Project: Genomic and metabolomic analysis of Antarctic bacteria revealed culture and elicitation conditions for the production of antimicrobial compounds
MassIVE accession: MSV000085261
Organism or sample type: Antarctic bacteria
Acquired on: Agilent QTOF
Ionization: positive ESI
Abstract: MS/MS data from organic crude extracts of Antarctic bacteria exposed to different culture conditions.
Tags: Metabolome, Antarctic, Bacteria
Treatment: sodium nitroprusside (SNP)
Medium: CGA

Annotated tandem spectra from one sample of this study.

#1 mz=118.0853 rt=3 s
strong (>30%): 53.938 58.063 [C3H8N+ (C2H4O2 lost)]
medium (5-30%): 72.935 73.940
weak (<5%): 63.925
-> The ion is C5H12NO2+. Confidence 0.94.

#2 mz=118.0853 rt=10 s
strong (>30%): 55.934 58.065 [C3H8N+ (C2H4O2 lost)]
medium (5-30%): 71.926 92.905
weak (<5%): 58.963
-> The ion is C5H12NO2+. Likely class: Carboxylic acids and derivatives. Confidence 0.97.

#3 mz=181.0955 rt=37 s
strong (>30%): 53.040 [C4H5+] 55.932 70.065 [C4H8N+]
medium (5-30%): 51.017 65.040 [C5H5+] 66.988 68.050 [C4H6N+] 77.040
-> The ion is C9H13N2O2+. Confidence 1.00.

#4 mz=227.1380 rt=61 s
strong (>30%): 68.049 [C4H6N+]
medium (5-30%): 56.048 [C3H6N+] 57.021 58.063 67.051 69.052 82.067 84.046 [C4H6NO+] 86.061 [C4H8NO+] 93.055 [C3H9O3+] 120.079 [C8H10N+]
weak (<5%): 54.034 [C3H4N+] 64.016 77.037 78.033 [C5H4N+] 84.026 101.041 128.061 189.046
-> Ion C11H19N2O3+, likely [M+H]+ of C11H18N2O3; structure open. Confidence 0.95.
Possible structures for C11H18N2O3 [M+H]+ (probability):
- CC(C)CC1NC(=O)C2C(O)CCN2C1=O (10%)
- cyclo(L-Leu-L-4-Hyp), CC(C)CC1NC(=O)C2CC(O)CN2C1=O (9%)
- CCC(C)C1NC(=O)C2C(O)CCN2C1=O (6%)
- CCC(C)C1NC(=O)C2CC(O)CN2C1=O (4%)
- something else (71%)

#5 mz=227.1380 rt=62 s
strong (>30%): 68.049 [C4H6N+]
medium (5-30%): 55.051 58.064 [C3H8N+] 69.049 77.038 [C6H5+] 86.058 [C4H8NO+]
weak (<5%): 55.014 58.028 [C2H4NO+] 80.049 83.998 93.052 94.063 [C6H8N+] 213.080
-> Ion C11H19N2O3+, likely [M+H]+ of C11H18N2O3; structure open. Likely class: Carboxylic acids and derivatives. Confidence 0.95.
Possible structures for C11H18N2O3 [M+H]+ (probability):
- cyclo(L-Leu-L-4-Hyp), CC(C)CC1NC(=O)C2CC(O)CN2C1=O (8%)
- CC(C)CC1NC(=O)C2C(O)CCN2C1=O (4%)
- something else (88%)

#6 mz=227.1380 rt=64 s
strong (>30%): 68.048 [C4H6N+]
medium (5-30%): 51.022 [C4H3+] 53.035 55.017 [C3H3O+] 56.049 [C3H6N+] 57.030 58.029 [C2H4NO+] 58.067 69.044 [C3H5N2+] 69.055 77.041 86.061 [C4H8NO+]
weak (<5%): 67.996 91.051 126.050
-> Ion C11H19N2O3+, likely [M+H]+ of C11H18N2O3; structure open. Confidence 0.94.
Possible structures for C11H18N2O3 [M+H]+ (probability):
- CC(C)CC1NC(=O)C2C(O)CCN2C1=O (10%)
- cyclo(L-Leu-L-4-Hyp), CC(C)CC1NC(=O)C2CC(O)CN2C1=O (9%)
- CCC(C)C1NC(=O)C2C(O)CCN2C1=O (6%)
- CCC(C)C1NC(=O)C2CC(O)CN2C1=O (4%)
- something else (71%)

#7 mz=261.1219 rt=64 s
strong (>30%): 68.049 [C4H6N+] 77.038 [C6H5+] 103.052
medium (5-30%): 52.024 55.016 58.064 [C3H8N+] 86.060 [C4H8NO+] 89.040 91.056 102.045 106.062 128.057
weak (<5%): 51.025 55.037 56.045 57.056 65.035 80.046 92.055 96.041 101.038 [C8H5+] 104.056 127.050 152.055 160.110 230.067
-> Ion C14H17N2O3+, likely [M+H]+ of C14H16N2O3; structure open. Likely class: Carboxylic acids and derivatives. Confidence 0.96.
Possible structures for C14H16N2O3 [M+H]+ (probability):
- cyclo(Phe-4-Hyp), O=C1C(Cc2ccccc2)N=C(O)C2CC(O)CN12 (33%)
- cyclo(-L-Phe-D-6-Hyp), O=C1C(Cc2ccccc2)N=C(O)C2(O)CCCN12 (7%)
- CC12CCC(=O)N1C(Cc1ccccc1)C(=O)N2O (6%)
- O=C1NC(Cc2ccccc2)C(=O)N2CCC(O)C12 (5%)
- something else (49%)

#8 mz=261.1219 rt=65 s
strong (>30%): 58.065 [C3H8N+] 68.048 [C4H6N+] 77.037 [C6H5+] 78.042 86.060 [C4H8NO+] 91.053 [C7H7+] 103.052 [C8H7+]
medium (5-30%): 51.023 [C4H3+] 58.025 66.032 [C4H4N+] 68.990 69.055 80.033 [CH6NO3+] 84.033 89.034 [C2H5N2O2+] 97.040 [C4H5N2O+] 104.053 115.053 [C9H7+] 120.075
weak (<5%): 56.011 57.020 65.038 [C5H5+] 122.055 160.154 175.812 190.061
-> Ion C14H17N2O3+, likely [M+H]+ of C14H16N2O3; structure open. Likely class: Carboxylic acids and derivatives. Confidence 0.97.
Possible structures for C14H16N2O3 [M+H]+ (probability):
- cyclo(Phe-4-Hyp), O=C1C(Cc2ccccc2)N=C(O)C2CC(O)CN12 (33%)
- cyclo(-L-Phe-D-6-Hyp), O=C1C(Cc2ccccc2)N=C(O)C2(O)CCCN12 (7%)
- CC12CCC(=O)N1C(Cc1ccccc1)C(=O)N2O (6%)
- O=C1NC(Cc2ccccc2)C(=O)N2CCC(O)C12 (5%)
- something else (49%)

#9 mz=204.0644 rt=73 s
strong (>30%): 51.021 [C4H3+] 53.037 [C4H5+] 65.037 [C5H5+] 67.017 [C4H3O+] 67.040 77.039 [C6H5+] 78.042
medium (5-30%): 52.017 [C3H2N+] 52.030 52.997 55.020 63.020 64.016 66.034 [C4H4N+] 68.019 70.026 92.048 102.051 103.049 104.043 106.026 178.063
weak (<5%): 68.995
-> Ion formula probably C11H10NO3+. Confidence 0.79.

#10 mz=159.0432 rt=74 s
strong (>30%): 51.023 [C4H3+]
medium (5-30%): 50.014 52.028 53.000 55.019 77.037 [C6H5+ (C4H2O2 lost)] 78.033 89.040 [C7H5+ (C3H2O2 lost)] 90.032 102.045
weak (<5%): 52.017 62.015 63.024 [C5H3+ (C5H4O2 lost)] 64.015
-> The ion is C10H7O2+. Confidence 1.00.
Possible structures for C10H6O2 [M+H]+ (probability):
- 4-oxo-4-phenylbut-2-ynal, O=CC#CC(=O)c1ccccc1 (6%)
- 1,4-Naphthoquinone, O=C1C=CC(=O)c2ccccc21 (4%)
- something else (90%)

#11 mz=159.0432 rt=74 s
strong (>30%): 51.022 [C4H3+]
medium (5-30%): 52.025 63.021 65.040 77.037 [C6H5+ (C4H2O2 lost)]
weak (<5%): 50.012
-> The ion is C10H7O2+. Confidence 1.00.
Possible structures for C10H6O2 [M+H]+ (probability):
- 4-oxo-4-phenylbut-2-ynal, O=CC#CC(=O)c1ccccc1 (6%)
- 1,4-Naphthoquinone, O=C1C=CC(=O)c2ccccc21 (4%)
- something else (90%)

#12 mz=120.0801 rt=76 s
strong (>30%): 50.001 [C3N+ (C5H10 lost)] 51.009
medium (5-30%): 52.010 63.005 65.021 73.996
weak (<5%): 50.981 53.020
-> The ion is C8H10N+. Confidence 0.99.

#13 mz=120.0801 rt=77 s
strong (>30%): 50.002 [C3N+ (C5H10 lost)] 51.009
medium (5-30%): 61.996 65.021 73.995 76.006 91.027
-> The ion is C8H10N+. Confidence 0.99.

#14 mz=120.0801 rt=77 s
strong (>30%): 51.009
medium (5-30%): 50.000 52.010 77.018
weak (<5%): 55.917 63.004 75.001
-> The ion is C8H10N+. Confidence 0.99.

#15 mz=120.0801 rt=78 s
strong (>30%): 50.001 [C3N+ (C5H10 lost)] 51.010
medium (5-30%): 61.998 63.007 65.021 73.994 77.018 81.910
weak (<5%): 67.952
-> The ion is C8H10N+. Confidence 0.99.

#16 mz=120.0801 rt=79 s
strong (>30%): 51.022 [C4H3+ (C4H7N lost)]
medium (5-30%): 50.015 52.027 55.932 62.014 64.026 65.036 74.013 77.040
weak (<5%): 61.009 66.009 75.023
-> The ion is C8H10N+. Confidence 1.00.

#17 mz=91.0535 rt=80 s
strong (>30%): 50.014 59.999 61.006
medium (5-30%): 62.014 63.024 [C5H3+ (C2H4 lost)] 74.016
weak (<5%): 51.019
-> Ion formula probably C7H7+. Confidence 0.83.

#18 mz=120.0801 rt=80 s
strong (>30%): 50.015 51.023 [C4H3+ (C4H7N lost)]
medium (5-30%): 52.023 74.015 76.030 91.051
weak (<5%): 62.011 63.022 [C5H3+ (C3H7N lost)]
-> The ion is C8H10N+. Confidence 1.00.
